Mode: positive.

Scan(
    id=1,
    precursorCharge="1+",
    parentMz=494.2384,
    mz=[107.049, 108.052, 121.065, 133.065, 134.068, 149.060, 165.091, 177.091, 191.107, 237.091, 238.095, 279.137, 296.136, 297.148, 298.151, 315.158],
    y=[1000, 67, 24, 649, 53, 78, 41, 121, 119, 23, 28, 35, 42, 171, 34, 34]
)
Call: C25H32O9, seen as [M+NH4]+. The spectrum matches 1,7-bis(4-hydroxyphenyl)-5-[(2R,3R,4S,5S,6R)-3,4,5-trihydroxy-6-(hydroxymethyl)oxan-2-yl]oxyheptan-3-one, O=C(CCc1ccc(O)cc1)CC(CCc1ccc(O)cc1)OC1OC(CO)C(O)C(O)C1O (MSI level 2). No standard was run, so an isomer is possible. (Phenylpropanoids and polyketides > Diarylheptanoids). Retention 2.3 min.
Peak assignments: m/z 315.158 C19H23O4+ loss of C6H13NO5; m/z 297.148 C19H21O3+ loss of C6H15NO6; m/z 191.107 C12H15O2+; m/z 177.091 C11H13O2+; m/z 165.091 C10H13O2+; m/z 149.060 C9H9O2+; m/z 133.065 C9H9O+; m/z 121.065 C8H9O+; m/z 107.049 C7H7O+

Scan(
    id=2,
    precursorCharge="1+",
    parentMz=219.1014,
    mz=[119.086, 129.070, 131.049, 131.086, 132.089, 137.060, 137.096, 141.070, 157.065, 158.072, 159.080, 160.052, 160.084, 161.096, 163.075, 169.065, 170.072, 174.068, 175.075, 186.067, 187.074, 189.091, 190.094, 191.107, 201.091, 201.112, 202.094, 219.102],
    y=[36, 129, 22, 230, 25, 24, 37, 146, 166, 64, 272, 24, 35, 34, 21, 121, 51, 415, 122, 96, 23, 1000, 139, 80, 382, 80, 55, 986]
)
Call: The ion is C13H15O3+. Retention 2.1 min.
Peak assignments: m/z 219.102 C13H15O3+ (precursor); m/z 201.091 C13H13O2+ loss of H2O; m/z 191.107 C12H15O2+ loss of CO; m/z 189.091 C12H13O2+ loss of CH2O; m/z 175.075 C11H11O2+ loss of C2H4O; m/z 174.068 C11H10O2+•; m/z 169.065 C12H9O+ loss of CH6O2; m/z 159.080 C11H11O+ loss of C2H4O2; m/z 157.065 C11H9O+ loss of C2H6O2; m/z 141.070 C11H9+ loss of C2H6O3; m/z 131.086 C10H11+ loss of C3H4O3; m/z 129.070 C10H9+ loss of C3H6O3

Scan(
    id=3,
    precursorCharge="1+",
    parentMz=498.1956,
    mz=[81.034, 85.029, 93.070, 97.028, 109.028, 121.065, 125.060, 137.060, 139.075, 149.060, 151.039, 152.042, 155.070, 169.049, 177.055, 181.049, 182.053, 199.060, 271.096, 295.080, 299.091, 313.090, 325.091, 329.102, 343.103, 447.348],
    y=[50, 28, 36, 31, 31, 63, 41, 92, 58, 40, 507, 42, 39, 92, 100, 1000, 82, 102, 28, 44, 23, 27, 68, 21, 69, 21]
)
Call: Ion C23H32NO11+, likely [M+NH4]+ of C23H28O11; structure open. Likely class: Tannins. Retention 2.1 min.
Peak assignments: m/z 343.103 C15H19O9+ loss of C8H13NO2; m/z 325.091 C15H17O8+ loss of C8H15NO3; m/z 295.080 C14H15O7+; m/z 199.060 C9H11O5+; m/z 181.049 C9H9O4+; m/z 177.055 C10H9O3+; m/z 169.049 C8H9O4+; m/z 151.039 C8H7O3+; m/z 139.075 C8H11O2+; m/z 137.060 C8H9O2+; m/z 125.060 C7H9O2+; m/z 121.065 C8H9O+; m/z 81.034 C5H5O+

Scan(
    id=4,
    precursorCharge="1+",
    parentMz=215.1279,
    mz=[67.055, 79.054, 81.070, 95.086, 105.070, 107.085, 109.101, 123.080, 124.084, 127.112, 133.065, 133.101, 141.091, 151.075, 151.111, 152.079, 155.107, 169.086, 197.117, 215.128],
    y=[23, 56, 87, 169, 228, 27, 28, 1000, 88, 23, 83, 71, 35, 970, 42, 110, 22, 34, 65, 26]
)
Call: Ion C11H19O4+, likely [M+H]+ of C11H18O4; structure open. Retention 2.2 min.
Peak assignments: m/z 215.128 C11H19O4+ (precursor); m/z 197.117 C11H17O3+ loss of H2O; m/z 151.111 C10H15O+ loss of CH2O2 + H2O; m/z 151.075 C9H11O2+ loss of C2H8O2; m/z 133.101 C10H13+ loss of CH6O4; m/z 133.065 C9H9O+ loss of C2H10O3; m/z 105.070 C8H9+ loss of C3H10O4; m/z 95.086 C7H11+ loss of C4H8O4; m/z 81.070 C6H9+ loss of C5H10O4; m/z 79.054 C6H7+ loss of C5H12O4
Structure candidates for C11H18O4 [M+H]+, most likely first: COC(=O)CCC=CCCCC(=O)OC (in silico): 0.11; dimethyl 2-(4-methylpent-4-enyl)propanedioate, C=C(C)CCCC(C(=O)OC)C(=O)OC: 0.09; dimethyl (Z)-3-methyloct-2-enedioate, COC(=O)C=C(C)CCCCC(=O)OC: 0.04; other: 0.76

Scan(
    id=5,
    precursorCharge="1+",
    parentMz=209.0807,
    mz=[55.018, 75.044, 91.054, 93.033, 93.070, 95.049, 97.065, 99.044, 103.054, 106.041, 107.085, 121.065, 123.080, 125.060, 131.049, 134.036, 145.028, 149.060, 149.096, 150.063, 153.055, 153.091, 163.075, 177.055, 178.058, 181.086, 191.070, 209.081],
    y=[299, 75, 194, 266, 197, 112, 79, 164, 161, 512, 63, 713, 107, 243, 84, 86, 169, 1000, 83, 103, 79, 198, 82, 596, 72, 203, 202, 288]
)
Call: The ion is C11H13O4+. Retention 2.3 min.
Peak assignments: m/z 209.081 C11H13O4+ (precursor); m/z 191.070 C11H11O3+ loss of H2O; m/z 181.086 C10H13O3+ loss of CO; m/z 177.055 C10H9O3+ loss of CH4O; m/z 163.075 C10H11O2+ loss of CH2O2; m/z 153.091 C9H13O2+ loss of C2O2; m/z 153.055 C8H9O3+ loss of C3H4O; m/z 149.060 C9H9O2+ loss of C2H4O2; m/z 145.028 C9H5O2+ loss of C2H8O2; m/z 131.049 C9H7O+ loss of C2H6O3; m/z 125.060 C7H9O2+ loss of C4H4O2; m/z 121.065 C8H9O+ loss of C3H4O3; m/z 107.085 C8H11+ loss of C3H2O4; m/z 106.041 C7H6O+•; m/z 103.054 C8H7+ loss of C3H6O4; m/z 99.044 C5H7O2+ loss of C6H6O2; m/z 97.065 C6H9O+ loss of C5H4O3; m/z 95.049 C6H7O+ loss of C5H6O3; m/z 93.070 C7H9+ loss of C4H4O4; m/z 93.033 C6H5O+ loss of C5H8O3; m/z 91.054 C7H7+ loss of C4H6O4; m/z 75.044 C3H7O2+ loss of C8H6O2; m/z 55.018 C3H3O+ loss of C8H10O3

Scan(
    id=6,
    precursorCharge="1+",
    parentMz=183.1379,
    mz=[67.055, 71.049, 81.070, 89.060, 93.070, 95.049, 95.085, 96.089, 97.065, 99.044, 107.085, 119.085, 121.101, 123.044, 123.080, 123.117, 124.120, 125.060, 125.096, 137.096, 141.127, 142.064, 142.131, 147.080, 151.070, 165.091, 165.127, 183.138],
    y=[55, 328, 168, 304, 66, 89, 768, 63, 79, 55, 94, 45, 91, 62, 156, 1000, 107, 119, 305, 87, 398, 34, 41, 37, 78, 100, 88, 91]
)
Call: The ion is C11H19O2+. Retention 2.2 min.
Peak assignments: m/z 183.138 C11H19O2+ (precursor); m/z 165.127 C11H17O+ loss of H2O; m/z 141.127 C9H17O+ loss of C2H2O; m/z 137.096 C9H13O+ loss of C2H6O; m/z 125.060 C7H9O2+ loss of C4H10; m/z 123.117 C9H15+ loss of C2H4O2; m/z 119.085 C9H11+ loss of C2H8O2; m/z 107.085 C8H11+ loss of C3H8O2; m/z 99.044 C5H7O2+ loss of C6H12; m/z 97.065 C6H9O+ loss of C5H10O; m/z 95.085 C7H11+ loss of C4H8O2; m/z 95.049 C6H7O+ loss of C5H12O; m/z 93.070 C7H9+ loss of C4H10O2; m/z 81.070 C6H9+ loss of C5H10O2; m/z 71.049 C4H7O+ loss of C7H12O; m/z 67.055 C5H7+ loss of C6H12O2

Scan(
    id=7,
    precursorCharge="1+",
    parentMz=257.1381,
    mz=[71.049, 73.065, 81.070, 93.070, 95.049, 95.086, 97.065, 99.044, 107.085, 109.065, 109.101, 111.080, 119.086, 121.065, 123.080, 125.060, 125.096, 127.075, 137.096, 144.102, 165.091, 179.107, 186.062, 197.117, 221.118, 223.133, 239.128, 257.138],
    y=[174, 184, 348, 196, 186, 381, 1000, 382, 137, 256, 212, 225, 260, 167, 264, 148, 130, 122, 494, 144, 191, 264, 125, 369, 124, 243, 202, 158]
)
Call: The ion is C13H21O5+. Retention 2.3 min.
Peak assignments: m/z 257.138 C13H21O5+ (precursor); m/z 239.128 C13H19O4+ loss of H2O; m/z 221.118 C13H17O3+ loss of 2 H2O; m/z 197.117 C11H17O3+ loss of C2H4O2; m/z 179.107 C11H15O2+ loss of C2H6O3; m/z 165.091 C10H13O2+ loss of C3H8O3; m/z 137.096 C9H13O+ loss of C4H8O4; m/z 127.075 C7H11O2+ loss of C6H10O3; m/z 125.060 C7H9O2+ loss of C6H12O3; m/z 121.065 C8H9O+ loss of C5H12O4; m/z 119.086 C9H11+ loss of C4H10O5; m/z 111.080 C7H11O+ loss of C6H10O4; m/z 109.101 C8H13+ loss of C5H8O5; m/z 109.065 C7H9O+ loss of C6H12O4; m/z 107.085 C8H11+ loss of C5H10O5; m/z 99.044 C5H7O2+ loss of C8H14O3; m/z 97.065 C6H9O+ loss of C7H12O4; m/z 95.086 C7H11+ loss of C6H10O5; m/z 95.049 C6H7O+ loss of C7H14O4; m/z 93.070 C7H9+ loss of C6H12O5; m/z 81.070 C6H9+ loss of C7H12O5; m/z 73.065 C4H9O+ loss of C9H12O4; m/z 71.049 C4H7O+ loss of C9H14O4

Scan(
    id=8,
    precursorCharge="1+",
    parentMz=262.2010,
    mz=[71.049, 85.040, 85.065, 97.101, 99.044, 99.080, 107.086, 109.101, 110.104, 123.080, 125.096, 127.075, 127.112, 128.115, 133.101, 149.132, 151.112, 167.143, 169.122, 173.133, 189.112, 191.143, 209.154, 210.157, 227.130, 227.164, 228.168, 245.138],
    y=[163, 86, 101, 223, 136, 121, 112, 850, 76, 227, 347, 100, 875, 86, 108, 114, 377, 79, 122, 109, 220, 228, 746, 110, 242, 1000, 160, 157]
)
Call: Ion C13H28NO4+, likely [M+NH4]+ of C13H24O4; structure open. Retention 2.1 min.
Peak assignments: m/z 227.164 C13H23O3+ loss of H2O + NH3; m/z 209.154 C13H21O2+ loss of 2 H2O + NH3; m/z 191.143 C13H19O+ loss of H9NO3; m/z 189.112 C9H17O4+ loss of C4H11N; m/z 173.133 C13H17+ loss of H11NO4; m/z 169.122 C10H17O2+ loss of C3H11NO2; m/z 167.143 C11H19O+ loss of C2H9NO3; m/z 151.112 C10H15O+ loss of C3H13NO3; m/z 149.132 C11H17+ loss of C2H11NO4; m/z 133.101 C10H13+ loss of C3H15NO4; m/z 127.112 C8H15O+ loss of C5H13NO3; m/z 127.075 C7H11O2+ loss of C6H17NO2; m/z 109.101 C8H13+ loss of C5H15NO4; m/z 107.086 C8H11+ loss of C5H17NO4; m/z 99.080 C6H11O+ loss of C7H17NO3; m/z 99.044 C5H7O2+ loss of C8H21NO2; m/z 97.101 C7H13+ loss of C6H15NO4; m/z 85.065 C5H9O+ loss of C8H19NO3; m/z 71.049 C4H7O+ loss of C9H21NO3
Structure candidates for C13H24O4 [M+NH4]+, most likely first: CC(=O)CCC(O)C1(C)CCC(C(C)(C)O)O1: 0.11; other: 0.89

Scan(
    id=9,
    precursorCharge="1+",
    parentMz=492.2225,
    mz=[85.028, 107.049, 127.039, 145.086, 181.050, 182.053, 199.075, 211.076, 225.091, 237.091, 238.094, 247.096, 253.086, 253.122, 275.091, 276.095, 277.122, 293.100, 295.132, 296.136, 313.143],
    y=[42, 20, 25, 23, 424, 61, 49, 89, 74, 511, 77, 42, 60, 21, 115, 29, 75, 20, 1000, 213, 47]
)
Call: Ion C25H34NO9+, likely [M+NH4]+ of C25H30O9; structure open. Retention 2.3 min.
Peak assignments: m/z 313.143 C19H21O4+ loss of C6H13NO5; m/z 295.132 C19H19O3+ loss of C6H15NO6; m/z 275.091 C15H15O5+; m/z 253.086 C16H13O3+; m/z 247.096 C14H15O4+; m/z 237.091 C16H13O2+; m/z 225.091 C15H13O2+; m/z 211.076 C14H11O2+; m/z 199.075 C13H11O2+; m/z 181.050 C9H9O4+; m/z 85.028 C4H5O2+

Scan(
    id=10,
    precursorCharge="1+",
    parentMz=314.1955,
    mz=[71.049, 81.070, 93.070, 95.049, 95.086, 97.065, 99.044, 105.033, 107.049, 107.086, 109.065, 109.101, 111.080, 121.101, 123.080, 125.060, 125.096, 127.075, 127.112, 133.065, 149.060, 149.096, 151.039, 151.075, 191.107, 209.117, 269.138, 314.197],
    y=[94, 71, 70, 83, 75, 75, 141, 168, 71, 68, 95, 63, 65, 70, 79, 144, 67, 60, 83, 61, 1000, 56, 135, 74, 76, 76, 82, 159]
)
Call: Best ion formula, uncertain: C16H28NO5+. Retention 2.2 min.
Peak assignments: m/z 314.197 C16H28NO5+ (precursor); m/z 269.138 C14H21O5+ loss of C2H7N; m/z 209.117 C12H17O3+ loss of C4H11NO2; m/z 151.075 C9H11O2+ loss of C7H17NO3; m/z 151.039 C8H7O3+ loss of C8H21NO2; m/z 149.096 C10H13O+ loss of C6H15NO4; m/z 149.060 C9H9O2+ loss of C7H19NO3; m/z 133.065 C9H9O+ loss of C7H19NO4; m/z 127.112 C8H15O+ loss of C8H13NO4; m/z 127.075 C7H11O2+ loss of C9H17NO3; m/z 125.060 C7H9O2+ loss of C9H19NO3; m/z 111.080 C7H11O+; m/z 109.101 C8H13+; m/z 109.065 C7H9O+; m/z 107.086 C8H11+; m/z 107.049 C7H7O+; m/z 105.033 C7H5O+; m/z 99.044 C5H7O2+; m/z 97.065 C6H9O+; m/z 95.086 C7H11+; m/z 95.049 C6H7O+; m/z 93.070 C7H9+; m/z 81.070 C6H9+; m/z 71.049 C4H7O+

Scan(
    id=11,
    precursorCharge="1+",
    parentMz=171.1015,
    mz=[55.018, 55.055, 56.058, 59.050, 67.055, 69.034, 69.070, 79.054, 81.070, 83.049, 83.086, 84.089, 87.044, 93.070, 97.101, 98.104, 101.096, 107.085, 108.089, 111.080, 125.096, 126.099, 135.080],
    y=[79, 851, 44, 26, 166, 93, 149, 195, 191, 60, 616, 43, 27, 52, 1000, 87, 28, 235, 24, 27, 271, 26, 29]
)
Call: The ion is C9H15O3+. Likely class: Lactones. Retention 2.2 min.
Peak assignments: m/z 107.085 C8H11+ loss of CH2O2 + H2O; m/z 97.101 C7H13+ loss of C2H2O3; m/z 93.070 C7H9+ loss of C2H6O3; m/z 83.086 C6H11+ loss of C3H4O3; m/z 83.049 C5H7O+ loss of C4H8O2; m/z 81.070 C6H9+ loss of C3H6O3; m/z 79.054 C6H7+ loss of C3H8O3; m/z 69.070 C5H9+ loss of C4H6O3; m/z 69.034 C4H5O+ loss of C5H10O2; m/z 67.055 C5H7+ loss of C4H8O3; m/z 55.055 C4H7+ loss of C5H8O3; m/z 55.018 C3H3O+ loss of C6H12O2

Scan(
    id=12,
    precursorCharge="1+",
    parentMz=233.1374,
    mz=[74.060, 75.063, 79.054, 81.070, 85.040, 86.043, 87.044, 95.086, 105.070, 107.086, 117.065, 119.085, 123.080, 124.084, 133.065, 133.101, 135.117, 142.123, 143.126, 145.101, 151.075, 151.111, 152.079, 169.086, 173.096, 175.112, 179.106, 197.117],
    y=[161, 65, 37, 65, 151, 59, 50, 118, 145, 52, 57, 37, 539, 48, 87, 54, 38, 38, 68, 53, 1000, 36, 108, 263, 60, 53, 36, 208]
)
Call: Ion C11H21O5+, likely [M+H]+ of C11H20O5; structure open. Retention 2.2 min.
Peak assignments: m/z 197.117 C11H17O3+ loss of 2 H2O; m/z 169.086 C9H13O3+ loss of C2H8O2; m/z 151.075 C9H11O2+ loss of C2H10O3; m/z 133.101 C10H13+ loss of CH8O5; m/z 133.065 C9H9O+ loss of C2H12O4; m/z 107.086 C8H11+ loss of C3H10O5; m/z 105.070 C8H9+ loss of C3H12O5; m/z 95.086 C7H11+ loss of C4H10O5; m/z 81.070 C6H9+ loss of C5H12O5

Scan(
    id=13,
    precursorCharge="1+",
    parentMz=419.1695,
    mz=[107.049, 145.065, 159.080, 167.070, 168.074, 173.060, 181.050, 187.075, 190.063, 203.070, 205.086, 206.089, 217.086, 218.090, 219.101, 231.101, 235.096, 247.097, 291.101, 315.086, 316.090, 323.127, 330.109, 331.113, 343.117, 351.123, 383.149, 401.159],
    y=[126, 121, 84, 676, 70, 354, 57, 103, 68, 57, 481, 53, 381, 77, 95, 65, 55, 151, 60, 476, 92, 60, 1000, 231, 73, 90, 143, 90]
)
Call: C22H26O8, [M+H]+: syringaresinol or an isomer (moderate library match). COc1cc(C2OCC3C(c4cc(OC)c(O)c(OC)c4)OCC23)cc(OC)c1O. Compound class: Lignans, neolignans and related compounds / Furanoid lignans. Retention 2.2 min.
Peak assignments: m/z 351.123 C21H19O5+ loss of CH8O3; m/z 343.117 C19H19O6+ loss of C3H8O2; m/z 330.109 C18H18O6+•; m/z 315.086 C17H15O6+ loss of C5H12O2; m/z 291.101 C19H15O3+ loss of C3H12O5; m/z 247.097 C14H15O4+ loss of C8H12O4; m/z 235.096 C13H15O4+ loss of C9H12O4; m/z 219.101 C13H15O3+; m/z 217.086 C13H13O3+; m/z 205.086 C12H13O3+; m/z 203.070 C12H11O3+; m/z 187.075 C12H11O2+; m/z 181.050 C9H9O4+; m/z 173.060 C11H9O2+; m/z 167.070 C9H11O3+; m/z 145.065 C10H9O+; m/z 107.049 C7H7O+

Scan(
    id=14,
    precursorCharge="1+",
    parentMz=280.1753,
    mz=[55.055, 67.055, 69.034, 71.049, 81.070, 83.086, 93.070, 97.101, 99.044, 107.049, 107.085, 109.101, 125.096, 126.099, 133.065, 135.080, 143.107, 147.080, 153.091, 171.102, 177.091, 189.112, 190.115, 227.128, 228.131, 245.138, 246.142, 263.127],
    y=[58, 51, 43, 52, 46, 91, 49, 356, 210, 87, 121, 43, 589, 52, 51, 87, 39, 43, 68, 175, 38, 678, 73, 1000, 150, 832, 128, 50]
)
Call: Ion C12H26NO6+, likely [M+NH4]+ of C12H22O6; structure open. Retention 2.2 min.
Peak assignments: m/z 245.138 C12H21O5+ loss of H2O + NH3; m/z 227.128 C12H19O4+ loss of 2 H2O + NH3; m/z 189.112 C9H17O4+ loss of C3H9NO2; m/z 171.102 C9H15O3+ loss of C3H11NO3; m/z 153.091 C9H13O2+ loss of C3H13NO4; m/z 147.080 C10H11O+ loss of C2H15NO5; m/z 135.080 C9H11O+ loss of C3H15NO5; m/z 133.065 C9H9O+ loss of C3H17NO5; m/z 109.101 C8H13+ loss of C4H13NO6; m/z 107.085 C8H11+ loss of C4H15NO6; m/z 107.049 C7H7O+ loss of C5H19NO5; m/z 99.044 C5H7O2+ loss of C7H19NO4; m/z 97.101 C7H13+ loss of C5H13NO6; m/z 93.070 C7H9+ loss of C5H17NO6; m/z 83.086 C6H11+ loss of C6H15NO6; m/z 81.070 C6H9+ loss of C6H17NO6; m/z 71.049 C4H7O+; m/z 69.034 C4H5O+; m/z 67.055 C5H7+; m/z 55.055 C4H7+

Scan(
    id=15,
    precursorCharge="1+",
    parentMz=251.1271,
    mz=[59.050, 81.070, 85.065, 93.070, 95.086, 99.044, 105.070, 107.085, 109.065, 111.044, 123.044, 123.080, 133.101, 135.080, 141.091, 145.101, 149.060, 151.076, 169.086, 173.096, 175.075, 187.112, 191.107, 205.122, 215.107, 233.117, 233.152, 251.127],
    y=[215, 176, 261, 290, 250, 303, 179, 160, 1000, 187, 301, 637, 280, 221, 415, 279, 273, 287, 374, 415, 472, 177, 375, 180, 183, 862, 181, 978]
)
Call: The ion is C14H19O4+. Retention 2.1 min.
Peak assignments: m/z 251.127 C14H19O4+ (precursor); m/z 233.117 C14H17O3+ loss of H2O; m/z 215.107 C14H15O2+ loss of 2 H2O; m/z 205.122 C13H17O2+ loss of CH2O2; m/z 191.107 C12H15O2+ loss of C2H4O2; m/z 187.112 C13H15O+ loss of CH2O2 + H2O; m/z 175.075 C11H11O2+ loss of C3H8O2; m/z 173.096 C12H13O+ loss of C2H6O3; m/z 169.086 C9H13O3+ loss of C5H6O; m/z 151.076 C9H11O2+ loss of C5H8O2; m/z 149.060 C9H9O2+ loss of C5H10O2; m/z 145.101 C11H13+ loss of C3H6O4; m/z 141.091 C8H13O2+ loss of C6H6O2; m/z 135.080 C9H11O+ loss of C5H8O3; m/z 133.101 C10H13+ loss of C4H6O4; m/z 123.044 C7H7O2+ loss of C7H12O2; m/z 111.044 C6H7O2+ loss of C8H12O2; m/z 109.065 C7H9O+ loss of C7H10O3; m/z 107.085 C8H11+ loss of C6H8O4; m/z 105.070 C8H9+ loss of C6H10O4; m/z 99.044 C5H7O2+ loss of C9H12O2; m/z 95.086 C7H11+ loss of C7H8O4; m/z 93.070 C7H9+ loss of C7H10O4; m/z 85.065 C5H9O+ loss of C9H10O3; m/z 81.070 C6H9+ loss of C8H10O4; m/z 59.050 C3H7O+ loss of C11H12O3

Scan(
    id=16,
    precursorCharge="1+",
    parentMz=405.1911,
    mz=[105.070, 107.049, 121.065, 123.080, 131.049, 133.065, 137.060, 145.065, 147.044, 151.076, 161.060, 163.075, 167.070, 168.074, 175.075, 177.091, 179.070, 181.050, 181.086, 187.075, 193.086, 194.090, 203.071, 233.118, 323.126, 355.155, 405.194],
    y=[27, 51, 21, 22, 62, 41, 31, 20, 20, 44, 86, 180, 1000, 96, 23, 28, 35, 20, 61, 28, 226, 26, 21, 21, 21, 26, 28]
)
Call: The ion is C22H29O7+. Possibly formed in the source. Retention 2.2 min.
Peak assignments: m/z 405.194 C22H29O7+ (precursor); m/z 193.086 C11H13O3+; m/z 181.086 C10H13O3+; m/z 167.070 C9H11O3+; m/z 163.075 C10H11O2+; m/z 161.060 C10H9O2+; m/z 151.076 C9H11O2+; m/z 133.065 C9H9O+; m/z 131.049 C9H7O+; m/z 107.049 C7H7O+

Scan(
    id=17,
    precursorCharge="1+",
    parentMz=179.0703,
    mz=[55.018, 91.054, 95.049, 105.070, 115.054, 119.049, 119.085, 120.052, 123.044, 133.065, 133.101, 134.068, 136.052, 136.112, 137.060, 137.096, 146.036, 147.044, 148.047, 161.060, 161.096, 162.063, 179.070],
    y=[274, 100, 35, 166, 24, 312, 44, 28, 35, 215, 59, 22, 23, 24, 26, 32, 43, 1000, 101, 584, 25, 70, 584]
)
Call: Level 2: Coniferyl aldehyde | C10H10O3 | [M+H]+ | c1(O)ccc(C=CC=O)cc1OC A positional isomer or stereoisomer could give the same spectrum. Retention 2.2 min.
Peak assignments: m/z 179.070 C10H11O3+ (precursor); m/z 161.060 C10H9O2+ loss of H2O; m/z 147.044 C9H7O2+ coumaroyl acylium; m/z 137.060 C8H9O2+ loss of C2H2O; m/z 133.065 C9H9O+ loss of CH2O2; m/z 123.044 C7H7O2+ loss of C3H4O; m/z 119.049 C8H7O+ loss of C2H4O2; m/z 115.054 C9H7+ loss of CH2O2 + H2O; m/z 105.070 C8H9+ loss of C2H2O3; m/z 95.049 C6H7O+ loss of C4H4O2; m/z 91.054 C7H7+ benzyl/tropylium; m/z 55.018 C3H3O+ loss of C7H8O2

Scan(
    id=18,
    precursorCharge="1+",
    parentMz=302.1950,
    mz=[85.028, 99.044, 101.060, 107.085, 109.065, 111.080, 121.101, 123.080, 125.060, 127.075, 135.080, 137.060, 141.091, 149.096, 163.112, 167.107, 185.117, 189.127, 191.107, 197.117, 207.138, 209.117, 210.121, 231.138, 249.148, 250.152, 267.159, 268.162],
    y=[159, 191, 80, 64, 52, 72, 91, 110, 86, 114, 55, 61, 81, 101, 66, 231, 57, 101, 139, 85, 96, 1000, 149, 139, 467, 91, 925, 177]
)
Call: Ion C15H28NO5+, likely [M+NH4]+ of C15H24O5; structure open. Retention 2.3 min.
Peak assignments: m/z 267.159 C15H23O4+ loss of H2O + NH3; m/z 249.148 C15H21O3+ loss of 2 H2O + NH3; m/z 231.138 C15H19O2+ loss of H9NO3; m/z 209.117 C12H17O3+ loss of C3H11NO2; m/z 207.138 C13H19O2+ loss of C2H9NO3; m/z 197.117 C11H17O3+ loss of C4H11NO2; m/z 191.107 C12H15O2+ loss of C3H13NO3; m/z 189.127 C13H17O+ loss of C2H11NO4; m/z 185.117 C10H17O3+ loss of C5H11NO2; m/z 167.107 C10H15O2+ loss of C5H13NO3; m/z 163.112 C11H15O+ loss of C4H13NO4; m/z 149.096 C10H13O+ loss of C5H15NO4; m/z 141.091 C8H13O2+ loss of C7H15NO3; m/z 137.060 C8H9O2+ loss of C7H19NO3; m/z 135.080 C9H11O+ loss of C6H17NO4; m/z 127.075 C7H11O2+ loss of C8H17NO3; m/z 125.060 C7H9O2+ loss of C8H19NO3; m/z 111.080 C7H11O+ loss of C8H17NO4; m/z 109.065 C7H9O+ loss of C8H19NO4; m/z 107.085 C8H11+ loss of C7H17NO5; m/z 101.060 C5H9O2+; m/z 99.044 C5H7O2+; m/z 85.028 C4H5O2+

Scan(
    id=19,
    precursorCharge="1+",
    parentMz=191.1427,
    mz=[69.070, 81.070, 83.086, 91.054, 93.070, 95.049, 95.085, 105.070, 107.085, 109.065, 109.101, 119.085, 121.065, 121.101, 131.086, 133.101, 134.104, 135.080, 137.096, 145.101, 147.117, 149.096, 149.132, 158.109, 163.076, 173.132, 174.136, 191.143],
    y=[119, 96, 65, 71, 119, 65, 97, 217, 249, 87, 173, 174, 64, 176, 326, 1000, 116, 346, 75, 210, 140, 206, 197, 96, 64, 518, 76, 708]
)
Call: The ion is C13H19O+. Retention 2.1 min.
Peak assignments: m/z 191.143 C13H19O+ (precursor); m/z 173.132 C13H17+ loss of H2O; m/z 149.132 C11H17+ loss of C2H2O; m/z 149.096 C10H13O+ loss of C3H6; m/z 147.117 C11H15+ loss of C2H4O; m/z 145.101 C11H13+ loss of C2H6O; m/z 137.096 C9H13O+ loss of C4H6; m/z 135.080 C9H11O+ loss of C4H8; m/z 133.101 C10H13+ loss of C3H6O; m/z 131.086 C10H11+ loss of C3H8O; m/z 121.065 C8H9O+ loss of C5H10; m/z 119.085 C9H11+ loss of C4H8O; m/z 109.101 C8H13+ loss of C5H6O; m/z 109.065 C7H9O+ loss of C6H10; m/z 107.085 C8H11+ loss of C5H8O; m/z 105.070 C8H9+ loss of C5H10O; m/z 95.085 C7H11+ loss of C6H8O; m/z 95.049 C6H7O+ loss of C7H12; m/z 93.070 C7H9+ loss of C6H10O; m/z 91.054 C7H7+ loss of C6H12O; m/z 83.086 C6H11+ loss of C7H8O; m/z 81.070 C6H9+ loss of C7H10O; m/z 69.070 C5H9+ loss of C8H10O

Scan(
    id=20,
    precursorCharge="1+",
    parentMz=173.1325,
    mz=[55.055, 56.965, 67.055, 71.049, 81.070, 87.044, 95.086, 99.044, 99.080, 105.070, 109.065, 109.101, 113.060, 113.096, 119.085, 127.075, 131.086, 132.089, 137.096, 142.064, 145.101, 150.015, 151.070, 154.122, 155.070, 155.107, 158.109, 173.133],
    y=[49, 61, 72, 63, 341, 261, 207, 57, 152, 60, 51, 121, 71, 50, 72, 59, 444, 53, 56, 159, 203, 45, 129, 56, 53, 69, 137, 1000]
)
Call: The ion is C13H17+. Retention 2.1 min.
Peak assignments: m/z 173.133 C13H17+ (precursor); m/z 158.109 C12H14+•; m/z 145.101 C11H13+ loss of C2H4; m/z 131.086 C10H11+ loss of C3H6; m/z 119.085 C9H11+ loss of C4H6; m/z 109.101 C8H13+ loss of C5H4; m/z 105.070 C8H9+ loss of C5H8; m/z 95.086 C7H11+ loss of C6H6; m/z 81.070 C6H9+ loss of C7H8; m/z 67.055 C5H7+ loss of C8H10; m/z 55.055 C4H7+ loss of C9H10

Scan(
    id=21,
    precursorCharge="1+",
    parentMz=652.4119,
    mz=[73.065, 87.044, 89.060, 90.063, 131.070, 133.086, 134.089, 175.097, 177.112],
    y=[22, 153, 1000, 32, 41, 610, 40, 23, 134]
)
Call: [M+NH4]+ of C28H58O15. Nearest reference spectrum HO-PEG14-OH, OCCOCCOCCOCCOCCOCCOCCOCCOCCOCCOCCOCCOCCOCCO; the fit is partial, so an isomer is as likely. Retention 2.2 min.
Peak assignments: m/z 177.112 C8H17O4+; m/z 175.097 C8H15O4+; m/z 133.086 C6H13O3+; m/z 131.070 C6H11O3+; m/z 89.060 C4H9O2+; m/z 87.044 C4H7O2+; m/z 73.065 C4H9O+

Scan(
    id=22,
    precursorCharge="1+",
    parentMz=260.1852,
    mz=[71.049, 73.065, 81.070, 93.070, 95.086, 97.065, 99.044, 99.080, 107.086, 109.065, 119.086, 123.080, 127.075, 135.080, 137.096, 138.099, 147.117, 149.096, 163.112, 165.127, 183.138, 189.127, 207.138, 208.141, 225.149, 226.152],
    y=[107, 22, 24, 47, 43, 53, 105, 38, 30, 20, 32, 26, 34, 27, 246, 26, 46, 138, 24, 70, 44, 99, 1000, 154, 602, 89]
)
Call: Ion C13H26NO4+, likely [M+NH4]+ of C13H22O4; structure open. Retention 2.3 min.
Peak assignments: m/z 225.149 C13H21O3+ loss of H2O + NH3; m/z 207.138 C13H19O2+ loss of 2 H2O + NH3; m/z 189.127 C13H17O+ loss of H9NO3; m/z 183.138 C11H19O2+ loss of C2H7NO2; m/z 165.127 C11H17O+ loss of C2H9NO3; m/z 149.096 C10H13O+ loss of C3H13NO3; m/z 147.117 C11H15+ loss of C2H11NO4; m/z 137.096 C9H13O+ loss of C4H13NO3; m/z 99.044 C5H7O2+ loss of C8H19NO2; m/z 97.065 C6H9O+ loss of C7H17NO3; m/z 95.086 C7H11+ loss of C6H15NO4; m/z 93.070 C7H9+ loss of C6H17NO4; m/z 71.049 C4H7O+ loss of C9H19NO3

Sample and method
Sample origin: Homo sapiens
Acquired on: Q Exactive
Extract: ethanol-water (9:1)
Method: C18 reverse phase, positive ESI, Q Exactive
Time: day 5
Material: oral cavity swab
